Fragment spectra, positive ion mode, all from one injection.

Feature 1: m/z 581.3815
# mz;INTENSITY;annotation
289.143;32.79;C17H21O4+
307.153;77.14;C17H23O5+
355.190;52.43;C22H27O4+
359.185;39.50;C21H27O5+
373.200;47.46;C22H29O5+
377.195;72.18;C21H29O6+
389.195;100.00;C22H29O6+
411.251;27.84;C26H35O4+
427.246;42.23;C26H35O5+
445.257;26.25;C26H37O6+
457.257;30.96;C27H37O6+
495.309;31.86;C31H43O5+ loss of C5H10O
513.320;28.61;C31H45O6+ loss of C5H8
581.384;68.85;precursor
Best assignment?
Tentative composition C36H53O6+. Confidence 0.88. Eluted at 9.7 min.

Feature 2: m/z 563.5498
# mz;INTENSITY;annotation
95.085;8.02;C7H11+
97.101;12.15;C7H13+
111.116;7.86;C8H15+
114.091;8.25;C6H12NO+
121.101;7.50;C9H13+
128.106;7.64;C7H14NO+
135.116;11.23;C10H15+
149.132;10.16;C11H17+
247.241;32.35;C18H31+
265.252;36.21;C18H33O+
282.278;100.00;C18H36NO+
307.153;23.28;
355.188;7.70;
409.234;7.06;
What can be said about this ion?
Ion formula C36H71N2O2+; adduct and structure open. Class: Fatty Acyls. Confidence 1.00. Eluted at 9.8 min.

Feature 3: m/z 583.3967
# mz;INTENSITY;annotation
219.101;15.70;C13H15O3+
223.096;7.89;C12H15O4+
235.096;23.72;C13H15O4+
283.132;11.60;C18H19O3+
289.143;18.41;C17H21O4+
291.158;23.02;C17H23O4+
301.143;9.89;C18H21O4+
307.153;9.99;C17H23O5+
343.190;8.95;C21H27O4+
355.190;23.41;C22H27O4+
357.205;9.70;C22H29O4+
373.200;14.82;C22H29O5+
375.215;7.78;C22H31O5+
391.211;100.00;C22H31O6+
Identity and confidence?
Ion C36H55O6+, likely [M+H]+ of C36H54O6; structure open. Confidence 0.91. Eluted at 8.8 min.

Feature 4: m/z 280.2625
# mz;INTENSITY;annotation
95.085;13.49;C7H11+
109.101;14.73;C8H13+
123.116;10.15;C9H15+
128.107;7.73;C7H14NO+
135.116;7.47;C10H15+
149.132;9.92;C11H17+
151.148;7.89;C11H19+
161.132;7.67;
163.148;8.78;C12H19+
165.163;9.61;C12H21+
179.179;8.35;C13H23+
245.226;65.33;C18H29+ loss of H2O + NH3
263.236;92.77;C18H31O+ loss of NH3
280.263;100.00;precursor
Best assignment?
Ion formula C18H34NO+; adduct and structure open. Class: Fatty Acyls. May be an in-source fragment. Confidence 1.00. Eluted at 8.7 min.

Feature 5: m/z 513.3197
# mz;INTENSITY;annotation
135.116;20.64;C10H15+
221.080;20.04;C12H13O4+
287.127;21.74;C17H19O4+
293.138;25.05;C16H21O5+
343.189;20.69;C21H27O4+
355.190;22.60;C22H27O4+
361.200;21.37;C21H29O5+
373.200;21.26;C22H29O5+
389.195;27.39;C22H29O6+
429.263;19.60;C26H37O5+ loss of C5H8O
439.247;20.10;C27H35O5+ loss of C4H10O
444.250;29.39;C26H36O6+•
457.258;45.41;C27H37O6+ loss of C4H8
513.321;100.00;precursor
Best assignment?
Ion formula C31H45O6+; adduct and structure open. Confidence 0.99. Eluted at 9.4 min.

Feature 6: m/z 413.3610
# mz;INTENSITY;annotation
95.085;10.17;C7H11+
97.101;12.78;C7H13+
109.101;7.73;C8H13+
111.116;6.55;C8H15+
121.101;8.19;C9H13+
135.116;10.99;C10H15+
139.111;8.94;C9H15O+
149.132;9.92;C11H17+
153.127;7.46;C10H17O+
163.148;6.28;C12H19+
303.304;8.04;C22H39+
321.314;17.05;C22H41O+ loss of C3H8O3
395.351;12.37;C25H47O3+ loss of H2O
413.361;100.00;precursor
Best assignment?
[M+H]+ of MG 22:1, C25H48O4. Confidence 0.92. Eluted at 9.0 min.

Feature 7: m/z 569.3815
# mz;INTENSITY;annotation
219.101;11.72;C13H15O3+
221.080;16.94;C12H13O4+
277.143;25.83;C16H21O4+
283.132;9.44;C18H19O3+
289.143;10.66;C17H21O4+
293.137;10.99;C16H21O5+
301.143;13.96;C18H21O4+
329.174;7.42;C20H25O4+
341.174;21.19;C21H25O4+
357.205;15.44;C22H29O4+
359.184;43.04;C21H27O5+
375.216;9.57;C22H31O5+
377.195;100.00;C21H29O6+
427.247;8.88;C26H35O5+
What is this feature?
Ion C35H53O6+, likely [M+H]+ of C35H52O6; structure open. Confidence 0.97. Eluted at 9.3 min.

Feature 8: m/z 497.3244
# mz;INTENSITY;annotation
104.106;20.14;
135.116;27.76;C10H15+
291.158;34.74;C17H23O4+
293.137;25.78;C16H21O5+
355.190;29.83;C22H27O4+
357.205;29.27;C22H29O4+
361.199;20.52;C21H29O5+
373.200;56.74;C22H29O5+
395.256;18.76;C26H35O3+
423.251;22.61;C27H35O4+ loss of C4H10O
441.263;43.29;C27H37O5+ loss of C4H8
461.304;21.70;C31H41O3+ loss of 2 H2O
479.314;46.19;C31H43O4+ loss of H2O
497.325;100.00;precursor
Annotation?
Ion formula C31H45O5+; adduct and structure open. Confidence 0.92. Eluted at 9.5 min.

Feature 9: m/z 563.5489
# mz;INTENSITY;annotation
95.085;6.22;C7H11+
97.101;9.19;C7H13+
109.100;5.59;C8H13+
111.117;7.04;C8H15+
114.091;8.23;C6H12NO+
121.101;4.42;C9H13+
128.106;5.95;C7H14NO+
135.116;9.53;C10H15+
149.132;9.59;C11H17+
156.137;4.50;C9H18NO+
163.147;4.21;C12H19+
247.241;30.18;C18H31+
265.252;28.56;C18H33O+
282.278;100.00;C18H36NO+
Which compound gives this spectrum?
Ion formula C36H71N2O2+; adduct and structure open. Class: Fatty Acyls. Confidence 1.00. Eluted at 9.9 min.

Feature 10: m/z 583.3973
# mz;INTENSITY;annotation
219.101;14.09;C13H15O3+
223.096;5.99;C12H15O4+
235.096;19.74;C13H15O4+
283.132;10.99;C18H19O3+
289.143;16.13;C17H21O4+
291.158;18.71;C17H23O4+
301.143;11.02;C18H21O4+
343.190;8.67;C21H27O4+
355.190;20.74;C22H27O4+
357.205;8.91;C22H29O4+
361.200;5.72;C21H29O5+
373.200;15.53;C22H29O5+
375.215;7.76;C22H31O5+
391.210;100.00;C22H31O6+
Identity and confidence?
Ion C36H55O6+, likely [M+H]+ of C36H54O6; structure open. Confidence 0.91. Eluted at 9.0 min.

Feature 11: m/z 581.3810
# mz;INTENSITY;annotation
289.143;43.38;C17H21O4+
291.158;28.12;C17H23O4+
305.138;21.67;C17H21O5+
307.154;71.53;C17H23O5+
341.175;37.99;C21H25O4+
355.190;53.76;C22H27O4+
359.184;48.83;C21H27O5+
373.200;39.06;C22H29O5+
377.195;100.00;C21H29O6+
389.195;53.03;C22H29O6+
411.252;24.23;C26H35O4+
427.247;34.59;C26H35O5+
495.311;21.37;C31H43O5+ loss of C5H10O
581.382;35.99;precursor
What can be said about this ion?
Tentative composition C36H53O6+. Confidence 0.88. Eluted at 9.5 min.

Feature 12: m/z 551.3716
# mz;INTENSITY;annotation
221.080;12.16;C12H13O4+
275.127;13.39;C16H19O4+
277.143;36.45;C16H21O4+
289.142;12.16;C17H21O4+
301.142;14.53;C18H21O4+
341.174;25.20;C21H25O4+
357.205;29.52;C22H29O4+
359.184;100.00;C21H27O5+
397.236;12.41;C25H33O4+
409.236;30.86;C26H33O4+
427.247;38.96;C26H35O5+
465.298;12.78;C30H41O4+ loss of C5H10O
483.309;24.66;C30H43O5+ loss of C5H8
551.371;14.32;precursor
What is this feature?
Tentative composition C35H51O5+. Confidence 0.76. Eluted at 8.8 min.

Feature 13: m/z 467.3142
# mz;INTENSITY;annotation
217.086;10.92;C13H13O3+
257.117;8.40;C16H17O3+
273.148;16.00;C17H21O3+
275.127;100.00;C16H19O4+
277.142;5.04;C16H21O4+
325.179;6.67;C21H25O3+
329.174;4.32;C20H25O4+
331.190;5.83;C20H27O4+
343.190;25.76;C21H27O4+
399.251;7.29;C25H35O4+ loss of C5H8
467.315;6.96;precursor
Annotation?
Ion C30H43O4+, likely [M+H]+ of C30H42O4; structure open. Confidence 0.77. Eluted at 8.9 min.
Possible structures for C30H42O4 [M+H]+ (probability): 0.12 CC(C)=CCC1CC2(CC=C(C)C)C(=O)C(C(=O)C(C)C)(C(=O)C3=C2OC(C)(C)C=C3)C1(C)C (in silico) | 0.04 CC(C)=CCC1CC2(C)C(=O)C(C(=O)C(C)C)(C(=O)C3=C2OC(C)(C)C=C3)C1(C)CC=C(C)C | 0.84 none of these

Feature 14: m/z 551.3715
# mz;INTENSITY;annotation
221.080;9.80;C12H13O4+
233.080;100.00;C13H13O4+
275.127;11.84;C16H19O4+
287.127;13.89;C17H19O4+
289.143;34.81;C17H21O4+
293.138;53.76;C16H21O5+
339.194;8.48;C22H27O3+
343.190;9.12;C21H27O4+
357.205;13.57;C22H29O4+
359.184;16.27;C21H27O5+
397.236;12.87;C25H33O4+
415.246;14.28;C25H35O5+
427.246;21.55;C26H35O5+
483.308;13.99;C30H43O5+ loss of C5H8
Which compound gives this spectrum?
Tentative composition C35H51O5+. Class: Prenol lipids. Confidence 0.76. Eluted at 9.9 min.

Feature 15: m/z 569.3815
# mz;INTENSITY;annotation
135.116;13.05;C10H15+
219.101;13.13;C13H15O3+
221.080;22.68;C12H13O4+
261.112;30.93;C15H17O4+
275.127;17.46;C16H19O4+
277.143;28.10;C16H21O4+
293.138;79.39;C16H21O5+
329.174;18.51;C20H25O4+
341.174;20.51;C21H25O4+
347.184;16.78;C20H27O5+
357.205;16.13;C22H29O4+
359.184;42.80;C21H27O5+
365.194;37.89;C20H29O6+
377.195;100.00;C21H29O6+
What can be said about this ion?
Ion C35H53O6+, likely [M+H]+ of C35H52O6; structure open. Confidence 0.94. Eluted at 8.9 min.

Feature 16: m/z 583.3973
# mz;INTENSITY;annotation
219.101;14.97;C13H15O3+
235.096;20.42;C13H15O4+
289.143;18.66;C17H21O4+
291.158;23.10;C17H23O4+
301.143;11.41;C18H21O4+
307.153;13.73;C17H23O5+
343.190;23.01;C21H27O4+
355.190;17.83;C22H27O4+
357.205;15.01;C22H29O4+
361.200;34.59;C21H29O5+
373.200;19.92;C22H29O5+
375.216;12.19;C22H31O5+
379.211;42.99;C21H31O6+
391.211;100.00;C22H31O6+
Identity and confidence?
Ion C36H55O6+, likely [M+H]+ of C36H54O6; structure open. Confidence 0.91. Eluted at 9.7 min.

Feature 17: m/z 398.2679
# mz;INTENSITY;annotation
200.070;23.00;C12H10NO2+
380.257;33.47;C25H34NO2+ loss of H2O
398.268;100.00;precursor
Which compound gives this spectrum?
Ion C25H36NO3+, likely [M+H]+ of C25H35NO3; structure open. Confidence 0.98. Eluted at 9.8 min.

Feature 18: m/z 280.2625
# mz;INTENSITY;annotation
95.085;14.81;C7H11+
109.101;15.09;C8H13+
114.091;8.06;C6H12NO+
123.116;10.85;C9H15+
128.107;7.98;C7H14NO+
135.117;8.01;C10H15+
147.116;7.78;C11H15+
149.132;10.35;C11H17+
163.148;8.77;C12H19+
165.163;10.66;C12H21+
179.179;9.43;C13H23+
245.226;66.26;C18H29+ loss of H2O + NH3
263.236;91.36;C18H31O+ loss of NH3
280.263;100.00;precursor
What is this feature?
Ion formula C18H34NO+; adduct and structure open. Class: Fatty Acyls. Confidence 1.00. Eluted at 8.9 min.

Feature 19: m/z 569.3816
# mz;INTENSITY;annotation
221.081;22.30;C12H13O4+
261.111;15.39;C15H17O4+
275.127;13.48;C16H19O4+
277.143;38.72;C16H21O4+
293.138;34.28;C16H21O5+
341.173;23.35;C21H25O4+
357.205;29.47;C22H29O4+
359.184;60.01;C21H27O5+
375.215;20.92;C22H31O5+
376.219;21.36;
377.194;100.00;C21H29O6+
409.235;15.04;C26H33O4+
427.247;23.78;C26H35O5+
445.256;14.06;C26H37O6+
What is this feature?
Ion C35H53O6+, likely [M+H]+ of C35H52O6; structure open. Confidence 0.91. Eluted at 9.4 min.

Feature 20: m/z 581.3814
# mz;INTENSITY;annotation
247.096;24.38;C14H15O4+
289.142;24.61;C17H21O4+
291.158;25.93;C17H23O4+
305.138;32.13;C17H21O5+
307.153;35.30;C17H23O5+
355.190;37.92;C22H27O4+
373.200;31.05;C22H29O5+
377.195;100.00;C21H29O6+
389.195;75.00;C22H29O6+
427.247;25.15;C26H35O5+
457.258;26.49;C27H37O6+
509.325;43.63;C32H45O5+ loss of C4H8O
513.321;39.33;C31H45O6+ loss of C5H8
581.384;73.58;precursor
Which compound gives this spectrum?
Tentative composition C36H53O6+. Confidence 0.88. Eluted at 8.7 min.

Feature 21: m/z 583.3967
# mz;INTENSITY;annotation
219.101;16.87;C13H15O3+
223.096;8.44;C12H15O4+
235.096;26.86;C13H15O4+
283.132;10.63;C18H19O3+
289.143;14.56;C17H21O4+
291.158;20.30;C17H23O4+
301.143;13.48;C18H21O4+
343.190;10.57;C21H27O4+
355.190;22.38;C22H27O4+
357.205;10.46;C22H29O4+
361.199;8.13;C21H29O5+
373.200;21.17;C22H29O5+
375.216;10.44;C22H31O5+
391.210;100.00;C22H31O6+
Which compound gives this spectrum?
Ion C36H55O6+, likely [M+H]+ of C36H54O6; structure open. Confidence 0.91. Eluted at 10.0 min.

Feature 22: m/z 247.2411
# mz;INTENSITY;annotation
93.069;2.25;C7H9+
95.085;3.72;C7H11+
107.085;3.53;C8H11+
109.101;3.18;C8H13+
121.101;10.05;C9H13+
123.117;1.87;C9H15+
135.116;17.07;C10H15+
149.132;13.20;C11H17+ loss of C7H14
163.148;8.20;C12H19+ loss of C6H12
165.163;2.19;C12H21+ loss of C6H10
177.163;5.47;C13H21+ loss of C5H10
191.179;4.29;C14H23+ loss of C4H8
205.195;1.85;C15H25+ loss of C3H6
247.241;100.00;precursor
Identity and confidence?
Ion formula C18H31+; adduct and structure open. Confidence 1.00. Eluted at 9.8 min.

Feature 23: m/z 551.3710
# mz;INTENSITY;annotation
135.116;18.03;C10H15+
233.080;20.39;C13H13O4+
275.127;27.91;C16H19O4+
277.143;38.65;C16H21O4+
293.138;100.00;C16H21O5+
339.194;21.35;C22H27O3+
357.205;31.67;C22H29O4+
359.184;45.17;C21H27O5+
397.236;22.71;C25H33O4+
409.236;34.84;C26H33O4+
415.247;24.10;C25H35O5+
427.247;37.96;C26H35O5+
483.309;37.45;C30H43O5+ loss of C5H8
551.369;23.54;precursor
Which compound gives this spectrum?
Tentative composition C35H51O5+. Class: Prenol lipids. Confidence 0.76. Eluted at 10.1 min.

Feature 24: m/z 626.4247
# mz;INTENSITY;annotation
143.070;8.76;C7H11O3+
181.122;15.14;C11H17O2+
195.137;12.65;C12H19O2+
199.132;100.00;C11H19O3+
213.148;22.19;C12H21O3+
Best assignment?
Ion C34H60NO9+, likely [M+NH4]+ of C34H56O9; structure open. Class: Macrolides and analogues. Confidence 0.97. Eluted at 8.7 min.
Possible structures for C34H56O9 [M+NH4]+ (probability): 0.07 CCC1CC2CCC(O2)C(C)C(=O)OC(C(C)C)CC2CCC(O2)C(C)C(=O)OC(CC)CC2CCC(O2)C(C)C(=O)O1 (in silico) | 0.03 CCC1CC2CCC(O2)C(CC)C(=O)OC(CC)CC2CCC(O2)C(C)C(=O)OC(CC)CC2CCC(O2)C(C)C(=O)O1 (in silico) | 0.90 none of these

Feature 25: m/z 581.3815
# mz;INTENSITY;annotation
135.116;100.00;C10H15+
275.127;40.61;C16H19O4+
289.142;53.08;C17H21O4+
291.158;33.15;C17H23O4+
305.137;43.45;C17H21O5+
307.153;66.18;C17H23O5+
343.189;34.75;C21H27O4+
355.190;42.42;C22H27O4+
359.184;53.41;C21H27O5+
373.199;33.91;C22H29O5+
377.194;82.85;C21H29O6+
389.195;48.22;C22H29O6+
427.245;33.88;C26H35O5+
581.383;85.02;precursor
What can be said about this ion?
Tentative composition C36H53O6+. Confidence 0.88. Eluted at 10.1 min.

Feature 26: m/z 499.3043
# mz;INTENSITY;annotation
107.085;19.63;C8H11+
135.117;84.23;C10H15+
147.080;28.81;C10H11O+
212.237;35.38;
213.240;32.10;
275.128;23.69;C16H19O4+
279.122;26.44;C15H19O5+
343.190;18.97;C21H27O4+
355.190;22.00;C22H27O4+
411.253;18.70;C26H35O4+ loss of C4H8O2
413.232;32.06;C25H33O5+ loss of C5H10O
443.242;29.10;C26H35O6+ loss of C4H8
481.290;40.19;
499.301;100.00;precursor
Annotation?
Ion formula C30H43O6+; adduct and structure open. Confidence 0.98. Eluted at 9.0 min.

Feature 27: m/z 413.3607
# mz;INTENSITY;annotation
95.085;10.48;C7H11+
97.101;13.49;C7H13+
109.101;9.77;C8H13+
111.116;7.77;C8H15+
121.101;8.48;C9H13+
135.117;10.90;C10H15+
139.111;8.80;C9H15O+
149.132;10.46;C11H17+
153.127;7.90;C10H17O+
289.143;10.46;
303.304;8.65;C22H39+
321.314;17.86;C22H41O+ loss of C3H8O3
395.352;13.88;C25H47O3+ loss of H2O
413.362;100.00;precursor
Best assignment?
[M+H]+ of MG 22:1, C25H48O4. Confidence 0.92. Eluted at 8.9 min.

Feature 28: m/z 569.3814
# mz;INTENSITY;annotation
219.101;9.63;C13H15O3+
221.080;16.59;C12H13O4+
275.127;6.18;C16H19O4+
277.143;17.86;C16H21O4+
283.132;8.64;C18H19O3+
289.143;5.31;C17H21O4+
293.138;7.80;C16H21O5+
301.143;9.47;C18H21O4+
329.174;8.06;C20H25O4+
341.174;17.65;C21H25O4+
357.205;6.07;C22H29O4+
359.184;16.27;C21H27O5+
375.215;6.00;C22H31O5+
377.195;100.00;C21H29O6+
Identity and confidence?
Ion C35H53O6+, likely [M+H]+ of C35H52O6; structure open. Confidence 0.97. Eluted at 9.1 min.

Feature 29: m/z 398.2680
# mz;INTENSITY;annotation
200.070;23.63;C12H10NO2+
380.258;33.28;C25H34NO2+ loss of H2O
398.268;100.00;precursor
Annotation?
Ion C25H36NO3+, likely [M+H]+ of C25H35NO3; structure open. Confidence 0.98. Eluted at 9.6 min.

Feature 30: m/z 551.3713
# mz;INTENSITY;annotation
135.116;7.61;C10H15+
221.080;7.41;C12H13O4+
275.127;19.81;C16H19O4+
277.143;17.57;C16H21O4+
293.138;8.23;C16H21O5+
301.142;6.35;C18H21O4+
339.194;12.46;C22H27O3+
341.174;31.37;C21H25O4+
357.205;14.36;C22H29O4+
359.184;100.00;C21H27O5+
397.236;9.12;C25H33O4+
409.236;7.80;C26H33O4+
415.246;5.79;C25H35O5+
427.246;6.53;C26H35O5+
Annotation?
Tentative composition C35H51O5+. Confidence 0.76. Eluted at 9.1 min.

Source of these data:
Source given for the study: soil microbial community
MS platform: LTQ Orbitrap Velos Pro
Preparation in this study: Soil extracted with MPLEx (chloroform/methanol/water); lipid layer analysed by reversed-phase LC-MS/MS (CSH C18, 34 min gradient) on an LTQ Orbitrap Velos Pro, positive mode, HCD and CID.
Treatment: dry soil, no rewetting
Method: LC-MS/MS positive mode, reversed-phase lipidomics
Material: arid grassland soil
Time: 0 min after wet-up
Project: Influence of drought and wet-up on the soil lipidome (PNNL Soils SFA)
